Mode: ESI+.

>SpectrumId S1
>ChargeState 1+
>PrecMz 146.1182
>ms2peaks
  79.057   17.48
  83.085   41.06 (C6H11+ (CH5NO2 lost))
  84.044   14.23 (C4H6NO+ (C3H10O lost))
  85.068   12.60
  85.965   10.97
  100.113   100.00 (C6H14N+ (CH2O2 lost))
  101.061   15.44 (C5H9O2+ (C2H7N lost))
  101.118   12.60
  115.033   15.44
  118.065   11.79
  122.021   13.01
  128.950   12.19
  130.052   22.77
  136.989   13.01
Assignment: The ion is C7H16NO2+. Likely class: Carboxylic acids and derivatives. RT = 1.5 min

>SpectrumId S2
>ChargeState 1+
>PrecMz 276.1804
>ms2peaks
  82.056   4.80
  84.081   25.15 (C5H10N+)
  85.029   100.00 (C4H5O2+)
  86.992   5.14
  91.053   6.74 (C7H7+)
  97.064   7.67 (C6H9O+)
  110.071   6.07
  132.047   4.87
  137.061   4.00 (C8H9O2+)
  147.080   4.00 (C10H11O+)
  148.981   4.53
  217.105   5.27
  259.122   4.20
  276.183   20.21 (C13H26NO5+ precursor)
Assignment: Best ion formula, uncertain: C13H26NO5+. RT = 2.3 min

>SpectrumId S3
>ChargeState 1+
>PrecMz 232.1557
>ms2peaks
  81.035   14.53 (C5H5O+)
  82.040   8.94
  83.084   9.69
  91.055   12.48 (C7H7+)
  95.087   19.18 (C7H11+)
  109.101   28.86 (C8H13+)
  117.069   10.61 (C9H9+)
  119.087   9.50 (C9H11+)
  136.112   11.36 (C9H14N+ (C2H8O4 lost))
  154.123   100.00 (C9H16NO+ (C2H6O3 lost))
  155.126   18.63
  159.070   9.50
  172.134   13.40 (C9H18NO2+ (C2H4O2 lost))
  186.148   49.34 (C10H20NO2+ (CH2O2 lost))
Assignment: The ion is C11H22NO4+. RT = 2.4 min

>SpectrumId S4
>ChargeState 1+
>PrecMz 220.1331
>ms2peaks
  90.047   22.53
  92.050   19.71 (C6H6N+)
  93.032   18.31 (C6H5O+)
  96.045   18.31 (C5H6NO+)
  117.058   59.62
  130.063   25.83
  131.067   15.03
  141.067   21.13
  145.054   62.89
  145.090   16.91
  146.056   29.10
  174.124   16.91
  202.123   100.00 (C13H16NO+ (H2O lost))
  205.099   17.83
Assignment: The ion is C13H18NO2+. RT = 2.8 min

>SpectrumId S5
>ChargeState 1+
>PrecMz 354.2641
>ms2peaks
  79.055   14.53 (C6H7+)
  81.070   36.18 (C6H9+)
  91.053   23.83 (C7H7+)
  93.069   16.88 (C7H9+)
  94.065   17.87 (C6H8N+)
  105.069   13.62 (C8H9+)
  119.084   14.62 (C9H11+)
  129.067   14.07
  131.088   15.43
  274.221   18.59
  276.235   21.57 (C18H30NO+ (C2H6O3 lost))
  277.219   15.16 (C18H29O2+ (C2H7NO2 lost))
  294.243   100.00 (C18H32NO2+ (C2H4O2 lost))
  354.267   31.69 (C20H36NO4+ precursor)
Assignment: The ion is C20H36NO4+. RT = 2.9 min

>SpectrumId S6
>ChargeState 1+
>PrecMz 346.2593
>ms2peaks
  79.054   64.11 (C6H7+)
  81.034   86.96 (C5H5O+)
  81.070   100.00 (C6H9+)
  83.050   62.55 (C5H7O+)
  85.030   47.61 (C4H5O2+)
  91.055   49.83 (C7H7+)
  95.048   55.86 (C6H7O+)
  95.086   69.19 (C7H11+)
  105.047   51.42
  105.068   53.66
  117.072   65.38
  119.087   56.20 (C9H11+)
  131.085   50.49 (C10H11+)
  293.211   46.02 (C18H29O3+ (2 H2O + NH3 lost))
Assignment: The ion is C18H36NO5+. Another ion of the same compound would help confirm this. RT = 3.0 min

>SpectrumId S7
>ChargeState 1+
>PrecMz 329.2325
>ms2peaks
  79.054   74.02 (C6H7+)
  81.035   16.36 (C5H5O+)
  81.071   100.00 (C6H9+)
  83.050   27.32 (C5H7O+)
  83.086   23.12 (C6H11+)
  91.055   75.83 (C7H7+)
  93.070   41.87 (C7H9+)
  95.049   27.42 (C6H7O+)
  95.086   45.53 (C7H11+)
  105.071   24.87 (C8H9+)
  107.086   22.30 (C8H11+)
  109.101   40.82 (C8H13+)
  119.086   21.07 (C9H11+)
  155.108   20.10 (C9H15O2+)
Assignment: The ion is C18H33O5+. RT = 3.1 min

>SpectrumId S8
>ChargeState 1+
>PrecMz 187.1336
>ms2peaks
  79.059   9.75
  81.071   50.10 (C6H9+)
  85.065   21.07 (C5H9O+)
  91.055   18.18 (C7H7+ (C3H12O3 lost))
  93.069   17.30 (C7H9+ (C3H10O3 lost))
  95.086   11.08 (C7H11+ (C3H8O3 lost))
  105.043   13.53
  106.046   9.31
  107.085   42.80 (C8H11+ (C2H8O3 lost))
  109.067   9.31
  109.102   100.00 (C8H13+ (C2H6O3 lost))
  111.081   13.53 (C7H11O+ (C3H8O2 lost))
  133.071   8.87
  155.109   10.64
Assignment: The ion is C10H19O3+. RT = 3.1 min

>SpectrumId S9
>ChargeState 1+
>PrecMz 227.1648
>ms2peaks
  79.055   100.00 (C6H7+)
  81.070   62.26 (C6H9+)
  83.085   11.91 (C6H11+)
  91.053   58.89 (C7H7+)
  92.058   12.25
  93.070   65.09 (C7H9+)
  95.085   33.72 (C7H11+)
  105.046   33.23
  105.070   18.12 (C8H9+)
  107.086   11.74 (C8H11+)
  117.069   18.63 (C9H9+)
  133.100   13.43 (C10H13+ (C3H10O3 lost))
  135.117   18.63 (C10H15+ (C3H8O3 lost))
  195.140   10.91 (C12H19O2+ (CH4O lost))
Assignment: The ion is C13H23O3+. RT = 3.2 min

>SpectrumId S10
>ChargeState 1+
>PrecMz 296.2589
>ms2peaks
  79.055   94.19 (C6H7+)
  81.070   100.00 (C6H9+)
  83.049   18.04 (C5H7O+)
  91.055   72.46 (C7H7+)
  93.071   34.81 (C7H9+)
  95.085   55.81 (C7H11+)
  96.091   18.14
  105.047   18.68
  105.069   28.05 (C8H9+)
  107.086   18.36 (C8H11+)
  121.101   26.37 (C9H13+)
  131.085   18.14 (C10H11+)
  151.113   21.31 (C10H15O+)
  296.257   25.42 (C18H34NO2+ precursor)
Assignment: The ion is C18H34NO2+. RT = 3.2 min

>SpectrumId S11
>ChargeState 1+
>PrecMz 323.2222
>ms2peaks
  79.054   91.46 (C6H7+)
  81.034   36.28 (C5H5O+)
  81.070   100.00 (C6H9+)
  91.054   43.90 (C7H7+)
  93.070   38.11 (C7H9+)
  95.049   20.35 (C6H7O+)
  95.087   24.46 (C7H11+)
  105.071   27.98 (C8H9+)
  107.051   20.35
  109.066   28.12 (C7H9O+)
  117.070   20.04 (C9H9+)
  121.101   16.08 (C9H13+)
  131.087   22.56 (C10H11+)
  135.119   13.04 (C10H15+)
Assignment: The ion is C19H31O4+. RT = 3.2 min

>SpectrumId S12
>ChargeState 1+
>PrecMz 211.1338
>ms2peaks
  79.055   61.96 (C6H7+)
  81.032   62.35 (C5H5O+)
  81.071   100.00 (C6H9+)
  83.050   32.50 (C5H7O+)
  91.055   74.37 (C7H7+)
  92.058   23.90
  93.070   46.66 (C7H9+)
  95.085   32.32 (C7H11+)
  105.045   23.33
  105.071   30.40 (C8H9+)
  107.089   24.48
  129.072   25.44
  193.124   60.06 (C12H17O2+ (H2O lost))
  211.134   54.10 (C12H19O3+ precursor)
Assignment: The ion is C12H19O3+. RT = 3.3 min.
Possible structures for C12H18O3 [M+H]+ (probability): Jasmonic acid, CCC=CCC1C(=O)CCC1CC(=O)O (0.09); none of these (0.91)

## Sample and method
Species: Mus musculus
Mass spectrometer: maXis
Preparation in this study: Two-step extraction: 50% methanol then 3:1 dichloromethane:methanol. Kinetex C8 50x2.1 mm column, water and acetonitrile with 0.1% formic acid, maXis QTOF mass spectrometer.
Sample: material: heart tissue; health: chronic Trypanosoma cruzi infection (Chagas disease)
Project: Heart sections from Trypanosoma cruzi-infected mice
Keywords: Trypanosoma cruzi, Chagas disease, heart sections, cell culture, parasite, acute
